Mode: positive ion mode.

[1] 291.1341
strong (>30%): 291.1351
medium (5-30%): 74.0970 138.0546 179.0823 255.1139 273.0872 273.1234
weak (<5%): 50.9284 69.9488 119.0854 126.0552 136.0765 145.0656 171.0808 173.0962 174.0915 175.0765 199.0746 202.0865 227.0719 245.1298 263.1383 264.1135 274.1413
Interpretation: Composition C15H19N2O4+; not identified further. Estimated probability 0.98. Observed at 89 s.
Chance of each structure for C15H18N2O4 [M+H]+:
  3-[7-(2,5-dioxopyrrol-3-yl)heptyl]pyrrole-2,5-dione, O=C1C=C(CCCCCCCC2=CC(=O)NC2=O)C(=O)N1 9%
  CC1=C2C(=O)N(C)C(=O)C2CC(C2CC(=O)N(C)C2=O)C1 5%
  Cn1c(CCCO)c(CO)c2c1C(=O)C=C(N1CC1)C2=O 5%
  CN1C(=O)N(C)C(=O)C2(CCC=C3C(=O)CCCC32)C1=O 4%
  something else 77%
Peak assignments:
  74.0970 C4H12N+
  119.0854 C9H11+ (loss of C6H8N2O4)
  126.0552 C6H8NO2+ (loss of C9H11NO2)
  136.0765 C8H10NO+ (loss of C7H9NO3)
  138.0546 C7H8NO2+ (loss of C8H11NO2)
  145.0656 C10H9O+ (loss of C5H10N2O3)
  171.0808 C12H11O+ (loss of C3H8N2O3)
  173.0962 C12H13O+ (loss of C3H6N2O3)
  174.0915 C11H12NO+ (loss of C4H7NO3)
  175.0765 C11H11O2+ (loss of C4H8N2O2)
  179.0823 C9H11N2O2+ (loss of C6H8O2)
  202.0865 C12H12NO2+ (loss of C3H7NO2)
  227.0719 C14H11O3+ (loss of CH8N2O)
  245.1298 C14H17N2O2+ (loss of CH2O2)
  255.1139 C15H15N2O2+ (loss of 2 H2O)
  273.1234 C15H17N2O3+ (loss of H2O)
  291.1351 precursor

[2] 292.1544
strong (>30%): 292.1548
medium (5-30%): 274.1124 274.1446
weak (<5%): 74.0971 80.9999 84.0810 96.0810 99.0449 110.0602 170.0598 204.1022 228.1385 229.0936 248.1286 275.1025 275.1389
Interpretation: Composition C16H22NO4+; not identified further. Estimated probability 0.96. Observed at 85 s.
Peak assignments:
  74.0971 C4H12N+
  84.0810 C5H10N+
  96.0810 C6H10N+ (loss of C10H12O4)
  99.0449 C5H7O2+ (loss of C11H15NO2)
  110.0602 C6H8NO+ (loss of C10H14O3)
  204.1022 C12H14NO2+ (loss of C4H8O2)
  228.1385 C15H18NO+ (loss of CH2O2 + H2O)
  248.1286 C14H18NO3+ (loss of C2H4O)
  274.1446 C16H20NO3+ (loss of H2O)
  292.1548 precursor

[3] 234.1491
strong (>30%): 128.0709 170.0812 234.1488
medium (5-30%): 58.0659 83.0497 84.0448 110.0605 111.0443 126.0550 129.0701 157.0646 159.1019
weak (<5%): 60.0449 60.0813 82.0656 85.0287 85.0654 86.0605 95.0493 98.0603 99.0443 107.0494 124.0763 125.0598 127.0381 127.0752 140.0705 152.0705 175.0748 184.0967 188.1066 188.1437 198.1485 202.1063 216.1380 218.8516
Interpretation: Composition C14H20NO2+; not identified further. Estimated probability 0.94. Observed at 100 s.
Peak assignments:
  58.0659 C3H8N+ (loss of C11H12O2)
  60.0449 C2H6NO+ (loss of C12H14O)
  60.0813 C3H10N+ (loss of C11H10O2)
  82.0656 C5H8N+ (loss of C9H12O2)
  83.0497 C5H7O+ (loss of C9H13NO)
  84.0448 C4H6NO+ (loss of C10H14O)
  85.0287 C4H5O2+ (loss of C10H15N)
  86.0605 C4H8NO+ (loss of C10H12O)
  95.0493 C6H7O+ (loss of C8H13NO)
  98.0603 C5H8NO+ (loss of C9H12O)
  99.0443 C5H7O2+ (loss of C9H13N)
  107.0494 C7H7O+ (loss of C7H13NO)
  110.0605 C6H8NO+ (loss of C8H12O)
  111.0443 C6H7O2+ (loss of C8H13N)
  125.0598 C7H9O2+ (loss of C7H11N)
  126.0550 C6H8NO2+ (loss of C8H12)
  127.0752 C7H11O2+ (loss of C7H9N)
  128.0709 C6H10NO2+ (loss of C8H10)
  129.0701 C10H9+ (loss of C4H11NO2)
  140.0705 C7H10NO2+ (loss of C7H10)
  152.0705 C8H10NO2+ (loss of C6H10)
  157.0646 C11H9O+ (loss of C3H11NO)
  188.1437 C13H18N+ (loss of CH2O2)
  234.1488 precursor

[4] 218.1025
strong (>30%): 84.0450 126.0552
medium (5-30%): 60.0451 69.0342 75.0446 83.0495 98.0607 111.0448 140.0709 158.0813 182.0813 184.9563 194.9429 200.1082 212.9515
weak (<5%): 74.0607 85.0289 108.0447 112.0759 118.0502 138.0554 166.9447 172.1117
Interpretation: Composition C9H16NO5+; not identified further. Estimated probability 0.99. Observed at 84 s.
Chance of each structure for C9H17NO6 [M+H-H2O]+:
  COCC1OC(O)C(NC(C)=O)C(O)C1O 16%
  COC1C(CO)OC(O)C(NC(C)=O)C1O 5%
  COC1C(O)C(CO)OC(O)C1NC(C)=O 3%
  something else 76%
Peak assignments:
  60.0451 C2H6NO+ (loss of C7H10O4)
  69.0342 C4H5O+ (loss of C5H11NO4)
  74.0607 C3H8NO+ (loss of C6H8O4)
  75.0446 C3H7O2+ (loss of C6H9NO3)
  83.0495 C5H7O+ (loss of C4H9NO4)
  84.0450 C4H6NO+ (loss of C5H10O4)
  98.0607 C5H8NO+ (loss of C4H8O4)
  108.0447 C6H6NO+ (loss of C3H10O4)
  111.0448 C6H7O2+ (loss of C3H9NO3)
  118.0502 C4H8NO3+ (loss of C5H8O2)
  126.0552 C6H8NO2+ (loss of C3H8O3)
  138.0554 C7H8NO2+ (loss of C2H8O3)
  140.0709 C7H10NO2+ (loss of C2H6O3)
  158.0813 C7H12NO3+ (loss of C2H4O2)
  182.0813 C9H12NO3+ (loss of 2 H2O)

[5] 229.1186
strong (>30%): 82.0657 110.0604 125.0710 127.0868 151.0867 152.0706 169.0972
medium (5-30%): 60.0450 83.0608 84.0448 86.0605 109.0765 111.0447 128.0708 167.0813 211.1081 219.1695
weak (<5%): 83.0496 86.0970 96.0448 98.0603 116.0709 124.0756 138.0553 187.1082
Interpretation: Composition C10H17N2O4+; not identified further. Estimated probability 1.00. Observed at 93 s.
Peak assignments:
  60.0450 C2H6NO+ (loss of C8H11NO3)
  82.0657 C5H8N+ (loss of C5H9NO4)
  83.0496 C5H7O+ (loss of C5H10N2O3)
  83.0608 C4H7N2+ (loss of C6H10O4)
  84.0448 C4H6NO+ (loss of C6H11NO3)
  86.0605 C4H8NO+ (loss of C6H9NO3)
  98.0603 C5H8NO+ (loss of C5H9NO3)
  109.0765 C6H9N2+ (loss of C4H8O4)
  110.0604 C6H8NO+ (loss of C4H9NO3)
  111.0447 C6H7O2+ (loss of C4H10N2O2)
  116.0709 C5H10NO2+ (loss of C5H7NO2)
  125.0710 C6H9N2O+ (loss of C4H8O3)
  127.0868 C6H11N2O+ (loss of C4H6O3)
  128.0708 C6H10NO2+ (loss of C4H7NO2)
  151.0867 C8H11N2O+ (loss of C2H6O3)
  152.0706 C8H10NO2+ (loss of C2H7NO2)
  167.0813 C8H11N2O2+ (loss of C2H6O2)
  169.0972 C8H13N2O2+ (loss of C2H4O2)
  187.1082 C8H15N2O3+ (loss of C2H2O)
  211.1081 C10H15N2O3+ (loss of H2O)

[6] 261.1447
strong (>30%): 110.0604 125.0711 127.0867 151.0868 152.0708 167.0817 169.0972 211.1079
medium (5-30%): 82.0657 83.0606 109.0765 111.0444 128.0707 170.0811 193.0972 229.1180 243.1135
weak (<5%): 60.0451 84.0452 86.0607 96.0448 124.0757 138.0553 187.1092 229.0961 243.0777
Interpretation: C11H21N2O5+; most likely C11H20N2O5 as [M+H]+. No structure assigned. Likely class: Organooxygen compounds. Estimated probability 0.99. Observed at 92 s.
Peak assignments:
  82.0657 C5H8N+ (loss of C6H13NO5)
  83.0606 C4H7N2+ (loss of C7H14O5)
  84.0452 C4H6NO+ (loss of C7H15NO4)
  86.0607 C4H8NO+ (loss of C7H13NO4)
  109.0765 C6H9N2+ (loss of C5H12O5)
  110.0604 C6H8NO+ (loss of C5H13NO4)
  111.0444 C6H7O2+ (loss of C5H14N2O3)
  124.0757 C7H10NO+ (loss of C4H11NO4)
  125.0711 C6H9N2O+ (loss of C5H12O4)
  127.0867 C6H11N2O+ (loss of C5H10O4)
  128.0707 C6H10NO2+ (loss of C5H11NO3)
  151.0868 C8H11N2O+ (loss of C3H10O4)
  152.0708 C8H10NO2+ (loss of C3H11NO3)
  167.0817 C8H11N2O2+ (loss of C3H10O3)
  169.0972 C8H13N2O2+ (loss of C3H8O3)
  170.0811 C8H12NO3+ (loss of C3H9NO2)
  187.1092 C8H15N2O3+ (loss of C3H6O2)
  193.0972 C10H13N2O2+ (loss of CH8O3)
  211.1079 C10H15N2O3+ (loss of CH6O2)

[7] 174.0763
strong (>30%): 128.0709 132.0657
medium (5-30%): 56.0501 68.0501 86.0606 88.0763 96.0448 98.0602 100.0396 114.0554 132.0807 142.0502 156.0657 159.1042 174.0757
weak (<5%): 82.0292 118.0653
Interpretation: C7H12NO4+; most likely C7H11NO4 as [M+H]+. No structure assigned. Estimated probability 0.98. Observed at 82 s.
Peak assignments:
  56.0501 C3H6N+ (loss of C4H6O4)
  68.0501 C4H6N+ (loss of C3H6O4)
  86.0606 C4H8NO+ (loss of C3H4O3)
  88.0763 C4H10NO+ (loss of C3H2O3)
  96.0448 C5H6NO+ (loss of C2H6O3)
  98.0602 C5H8NO+ (loss of C2H4O3)
  100.0396 C4H6NO2+ (loss of C3H6O2)
  114.0554 C5H8NO2+ (loss of C2H4O2)
  128.0709 C6H10NO2+ (loss of CH2O2)
  132.0657 C5H10NO3+ (loss of C2H2O)
  142.0502 C6H8NO3+ (loss of CH4O)
  156.0657 C7H10NO3+ (loss of H2O)
  174.0757 precursor

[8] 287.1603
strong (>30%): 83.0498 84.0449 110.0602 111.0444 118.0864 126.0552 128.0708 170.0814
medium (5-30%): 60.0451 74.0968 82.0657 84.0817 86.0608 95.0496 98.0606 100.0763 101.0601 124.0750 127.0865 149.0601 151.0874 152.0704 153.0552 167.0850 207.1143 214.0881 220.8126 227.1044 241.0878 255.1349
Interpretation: Composition C13H23N2O5+; not identified further. Estimated probability 0.98. Observed at 94 s.
Peak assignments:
  60.0451 C2H6NO+
  74.0968 C4H12N+
  82.0657 C5H8N+
  83.0498 C5H7O+
  84.0449 C4H6NO+
  84.0817 C5H10N+
  86.0608 C4H8NO+
  95.0496 C6H7O+ (loss of C7H16N2O4)
  98.0606 C5H8NO+ (loss of C8H15NO4)
  100.0763 C5H10NO+ (loss of C8H13NO4)
  101.0601 C5H9O2+ (loss of C8H14N2O3)
  110.0602 C6H8NO+ (loss of C7H15NO4)
  111.0444 C6H7O2+ (loss of C7H16N2O3)
  118.0864 C5H12NO2+ (loss of C8H11NO3)
  126.0552 C6H8NO2+ (loss of C7H15NO3)
  127.0865 C6H11N2O+ (loss of C7H12O4)
  128.0708 C6H10NO2+ (loss of C7H13NO3)
  149.0601 C9H9O2+ (loss of C4H14N2O3)
  151.0874 C8H11N2O+ (loss of C5H12O4)
  152.0704 C8H10NO2+ (loss of C5H13NO3)
  153.0552 C8H9O3+ (loss of C5H14N2O2)
  170.0814 C8H12NO3+ (loss of C5H11NO2)
  207.1143 C11H15N2O2+ (loss of C2H8O3)
  227.1044 C10H15N2O4+ (loss of C3H8O)
  255.1349 C12H19N2O4+ (loss of CH4O)

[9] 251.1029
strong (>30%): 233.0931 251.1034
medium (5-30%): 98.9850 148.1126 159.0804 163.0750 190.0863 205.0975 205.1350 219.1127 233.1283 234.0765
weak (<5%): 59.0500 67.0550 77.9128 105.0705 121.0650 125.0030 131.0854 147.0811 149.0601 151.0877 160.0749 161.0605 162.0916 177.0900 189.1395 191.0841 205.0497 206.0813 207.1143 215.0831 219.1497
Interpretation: Composition C12H15N2O4+; not identified further. Estimated probability 0.98. Observed at 89 s.
Peak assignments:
  59.0500 C3H7O+ (loss of C9H8N2O3)
  67.0550 C5H7+ (loss of C7H8N2O4)
  105.0705 C8H9+ (loss of C4H6N2O4)
  121.0650 C8H9O+ (loss of C4H6N2O3)
  131.0854 C10H11+ (loss of C2H4N2O4)
  147.0811 C10H11O+ (loss of C2H4N2O3)
  148.1126 C10H14N+ (loss of C2HNO4)
  149.0601 C9H9O2+ (loss of C3H6N2O2)
  151.0877 C8H11N2O+ (loss of C4H4O3)
  159.0804 C11H11O+ (loss of CH4N2O3)
  161.0605 C10H9O2+ (loss of C2H6N2O2)
  162.0916 C10H12NO+ (loss of C2H3NO3)
  163.0750 C10H11O2+ (loss of C2H4N2O2)
  190.0863 C11H12NO2+ (loss of CH3NO2)
  205.0497 C11H9O4+ (loss of CH6N2)
  205.0975 C11H13N2O2+ (loss of CH2O2)
  206.0813 C11H12NO3+ (loss of CH3NO)
  207.1143 C11H15N2O2+ (loss of CO2)
  215.0831 C12H11N2O2+ (loss of 2 H2O)
  233.0931 C12H13N2O3+ (loss of H2O)
  234.0765 C12H12NO4+ (loss of NH3)
  251.1034 precursor

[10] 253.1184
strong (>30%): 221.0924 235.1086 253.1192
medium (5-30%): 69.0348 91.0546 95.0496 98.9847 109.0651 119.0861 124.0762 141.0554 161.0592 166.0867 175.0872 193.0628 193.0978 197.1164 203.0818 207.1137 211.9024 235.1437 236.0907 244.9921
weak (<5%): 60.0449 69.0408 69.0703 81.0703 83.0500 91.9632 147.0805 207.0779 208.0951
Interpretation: C12H17N2O4+; most likely C12H16N2O4 as [M+H]+. No structure assigned. Estimated probability 0.78. Observed at 85 s.
Peak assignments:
  60.0449 C2H6NO+ (loss of C10H11NO3)
  69.0703 C5H9+ (loss of C7H8N2O4)
  81.0703 C6H9+ (loss of C6H8N2O4)
  83.0500 C5H7O+ (loss of C7H10N2O3)
  91.0546 C7H7+ (loss of C5H10N2O4)
  95.0496 C6H7O+ (loss of C6H10N2O3)
  109.0651 C7H9O+ (loss of C5H8N2O3)
  119.0861 C9H11+ (loss of C3H6N2O4)
  124.0762 C7H10NO+ (loss of C5H7NO3)
  141.0554 C7H9O3+ (loss of C5H8N2O)
  147.0805 C10H11O+ (loss of C2H6N2O3)
  166.0867 C9H12NO2+ (loss of C3H5NO2)
  175.0872 C10H11N2O+ (loss of C2H6O3)
  193.0978 C10H13N2O2+ (loss of C2H4O2)
  203.0818 C11H11N2O2+ (loss of CH6O2)
  207.0779 C10H11N2O3+ (loss of C2H6O)
  207.1137 C11H15N2O2+ (loss of CH2O2)
  221.0924 C11H13N2O3+ (loss of CH4O)
  235.1086 C12H15N2O3+ (loss of H2O)
  253.1192 precursor

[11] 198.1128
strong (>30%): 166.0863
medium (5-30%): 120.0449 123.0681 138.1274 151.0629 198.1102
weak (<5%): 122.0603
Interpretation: C10H16NO3+; most likely C10H15NO3 as [M+H]+. No structure assigned. Estimated probability 0.97. Observed at 79 s.
Peak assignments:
  120.0449 C7H6NO+ (loss of C3H10O2)
  122.0603 C7H8NO+ (loss of C3H8O2)
  151.0629 C8H9NO2+•
  166.0863 C9H12NO2+ (loss of CH4O)

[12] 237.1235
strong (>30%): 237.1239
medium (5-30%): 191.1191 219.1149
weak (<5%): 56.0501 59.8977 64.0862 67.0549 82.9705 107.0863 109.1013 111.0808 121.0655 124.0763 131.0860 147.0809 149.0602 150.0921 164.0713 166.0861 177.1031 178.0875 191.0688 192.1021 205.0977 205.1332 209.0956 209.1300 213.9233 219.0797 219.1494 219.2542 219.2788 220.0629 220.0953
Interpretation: Composition C12H17N2O3+; not identified further. Estimated probability 1.00. Observed at 99 s.
Chance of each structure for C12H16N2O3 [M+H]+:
  Cyclobarbital, CCC1(C2=CCCCC2)C(=O)NC(=O)NC1=O 29%
  something else 71%
Peak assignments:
  56.0501 C3H6N+ (loss of C9H11NO3)
  67.0549 C5H7+ (loss of C7H10N2O3)
  107.0863 C8H11+ (loss of C4H6N2O3)
  109.1013 C8H13+ (loss of C4H4N2O3)
  111.0808 C7H11O+ (loss of C5H6N2O2)
  121.0655 C8H9O+ (loss of C4H8N2O2)
  124.0763 C7H10NO+ (loss of C5H7NO2)
  131.0860 C10H11+ (loss of C2H6N2O3)
  147.0809 C10H11O+ (loss of C2H6N2O2)
  149.0602 C9H9O2+ (loss of C3H8N2O)
  150.0921 C9H12NO+ (loss of C3H5NO2)
  164.0713 C9H10NO2+ (loss of C3H7NO)
  166.0861 C9H12NO2+ (loss of C3H5NO)
  177.1031 C10H13N2O+ (loss of C2H4O2)
  178.0875 C10H12NO2+ (loss of C2H5NO)
  191.1191 C11H15N2O+ (loss of CH2O2)
  192.1021 C11H14NO2+ (loss of CH3NO)
  205.0977 C11H13N2O2+ (loss of CH4O)
  209.1300 C11H17N2O2+ (loss of CO)
  237.1239 precursor

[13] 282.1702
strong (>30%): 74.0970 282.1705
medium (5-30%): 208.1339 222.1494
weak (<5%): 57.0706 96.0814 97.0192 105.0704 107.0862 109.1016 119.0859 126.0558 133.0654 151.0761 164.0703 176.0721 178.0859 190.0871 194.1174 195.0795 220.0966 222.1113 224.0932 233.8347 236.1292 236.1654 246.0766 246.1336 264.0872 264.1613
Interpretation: Composition C15H24NO4+; not identified further. Estimated probability 0.99. Observed at 82 s.
Peak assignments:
  57.0706 C4H9+
  74.0970 C4H12N+
  96.0814 C6H10N+ (loss of C9H14O4)
  105.0704 C8H9+ (loss of C7H15NO4)
  107.0862 C8H11+ (loss of C7H13NO4)
  109.1016 C8H13+ (loss of C7H11NO4)
  119.0859 C9H11+ (loss of C6H13NO4)
  133.0654 C9H9O+ (loss of C6H15NO3)
  151.0761 C9H11O2+ (loss of C6H13NO2)
  164.0703 C9H10NO2+ (loss of C6H14O2)
  194.1174 C11H16NO2+ (loss of C4H8O2)
  208.1339 C12H18NO2+ (loss of C3H6O2)
  222.1494 C13H20NO2+ (loss of C2H4O2)
  224.0932 C11H14NO4+ (loss of C4H10)
  236.1292 C13H18NO3+ (loss of C2H6O)
  236.1654 C14H22NO2+ (loss of CH2O2)
  264.1613 C15H22NO3+ (loss of H2O)
  282.1705 precursor

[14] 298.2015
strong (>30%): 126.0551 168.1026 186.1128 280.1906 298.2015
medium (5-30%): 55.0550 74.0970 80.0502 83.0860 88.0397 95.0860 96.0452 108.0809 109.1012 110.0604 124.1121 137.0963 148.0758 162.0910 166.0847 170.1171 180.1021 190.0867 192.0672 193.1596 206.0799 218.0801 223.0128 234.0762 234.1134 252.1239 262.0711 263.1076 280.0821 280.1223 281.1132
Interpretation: Composition C16H28NO4+; not identified further. Estimated probability 1.00. Observed at 86 s.
Peak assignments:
  55.0550 C4H7+
  74.0970 C4H12N+
  80.0502 C5H6N+
  83.0860 C6H11+
  88.0397 C3H6NO2+
  95.0860 C7H11+
  96.0452 C5H6NO+
  108.0809 C7H10N+ (loss of C9H18O4)
  109.1012 C8H13+ (loss of C8H15NO4)
  110.0604 C6H8NO+ (loss of C10H20O3)
  124.1121 C8H14N+ (loss of C8H14O4)
  126.0551 C6H8NO2+ (loss of C10H20O2)
  137.0963 C9H13O+ (loss of C7H15NO3)
  148.0758 C9H10NO+ (loss of C7H18O3)
  162.0910 C10H12NO+ (loss of C6H16O3)
  168.1026 C9H14NO2+ (loss of C7H14O2)
  180.1021 C10H14NO2+ (loss of C6H14O2)
  186.1128 C9H16NO3+ (loss of C7H12O)
  193.1596 C13H21O+ (loss of C3H7NO3)
  298.2015 precursor

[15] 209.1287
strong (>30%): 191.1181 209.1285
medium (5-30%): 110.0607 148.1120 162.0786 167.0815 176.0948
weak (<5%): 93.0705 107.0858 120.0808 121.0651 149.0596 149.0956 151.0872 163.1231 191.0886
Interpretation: Composition C11H17N2O2+; not identified further. Estimated probability 0.99. Observed at 92 s.
Peak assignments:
  110.0607 C6H8NO+ (loss of C5H9NO)
  121.0651 C8H9O+ (loss of C3H8N2O)
  148.1120 C10H14N+ (loss of CH3NO2)
  149.0596 C9H9O2+ (loss of C2H8N2)
  167.0815 C8H11N2O2+ (loss of C3H6)
  176.0948 C10H12N2O+•
  191.1181 C11H15N2O+ (loss of H2O)
  209.1285 precursor

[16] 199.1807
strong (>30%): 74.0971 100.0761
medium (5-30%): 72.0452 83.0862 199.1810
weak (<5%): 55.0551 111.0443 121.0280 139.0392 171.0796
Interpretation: C11H23N2O+; most likely C11H22N2O as [M+H]+. No structure assigned. Likely class: Organic carbonic acids and derivatives. Estimated probability 0.93. Observed at 92 s.
Chance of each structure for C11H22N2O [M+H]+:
  3-cyclohexyl-1,1-diethylurea, CCN(CC)C(=O)NC1CCCCC1 20%
  something else 80%
Peak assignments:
  72.0452 C3H6NO+ (loss of C8H17N)
  74.0971 C4H12N+ (loss of C7H11NO)
  83.0862 C6H11+ (loss of C5H12N2O)
  100.0761 C5H10NO+ (loss of C6H13N)
  199.1810 precursor

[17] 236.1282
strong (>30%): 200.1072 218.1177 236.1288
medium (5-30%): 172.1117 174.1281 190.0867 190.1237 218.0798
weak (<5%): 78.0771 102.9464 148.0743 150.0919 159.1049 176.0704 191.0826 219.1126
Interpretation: C13H18NO3+; most likely C13H17NO3 as [M+H]+. No structure assigned. Estimated probability 0.91. Observed at 85 s.
Chance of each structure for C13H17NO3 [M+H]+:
  Virosine B, O=C1C=C2CC3C(O)CC2(O1)C1CCCCN31 8%
  O=C1C=C2CC(O)C3CC2(O1)C1CCCCN31 4%
  something else 88%
Peak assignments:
  150.0919 C9H12NO+ (loss of C4H6O2)
  174.1281 C12H16N+ (loss of CH2O3)
  176.0704 C10H10NO2+ (loss of C3H8O)
  190.0867 C11H12NO2+ (loss of C2H6O)
  190.1237 C12H16NO+ (loss of CH2O2)
  200.1072 C13H14NO+ (loss of 2 H2O)
  218.1177 C13H16NO2+ (loss of H2O)
  236.1288 precursor

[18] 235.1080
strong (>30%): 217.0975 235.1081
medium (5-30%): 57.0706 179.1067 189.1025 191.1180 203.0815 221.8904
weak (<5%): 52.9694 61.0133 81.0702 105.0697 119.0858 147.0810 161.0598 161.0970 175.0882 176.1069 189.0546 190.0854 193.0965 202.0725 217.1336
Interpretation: Composition C12H15N2O3+; not identified further. Estimated probability 1.00. Observed at 88 s.
Peak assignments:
  57.0706 C4H9+ (loss of C8H6N2O3)
  105.0697 C8H9+ (loss of C4H6N2O3)
  119.0858 C9H11+ (loss of C3H4N2O3)
  147.0810 C10H11O+ (loss of C2H4N2O2)
  161.0598 C10H9O2+ (loss of C2H6N2O)
  161.0970 C11H13O+ (loss of CH2N2O2)
  175.0882 C10H11N2O+ (loss of C2H4O2)
  176.1069 C11H14NO+ (loss of CHNO2)
  179.1067 C11H15O2+ (loss of CN2O)
  189.0546 C11H9O3+ (loss of CH6N2)
  189.1025 C11H13N2O+ (loss of CH2O2)
  191.1180 C11H15N2O+ (loss of CO2)
  203.0815 C11H11N2O2+ (loss of CH4O)
  217.0975 C12H13N2O2+ (loss of H2O)
  235.1081 precursor

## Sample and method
Source given for the study: environmental samples
Mass spectrometer: Q Exactive HF
Preparation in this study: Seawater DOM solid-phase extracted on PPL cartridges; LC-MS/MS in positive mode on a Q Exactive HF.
Method: LC-MS/MS positive mode, Q Exactive HF
Extract: PPL solid-phase extraction
Material: seawater dissolved organic matter
Setting: ocean cast 43
Project: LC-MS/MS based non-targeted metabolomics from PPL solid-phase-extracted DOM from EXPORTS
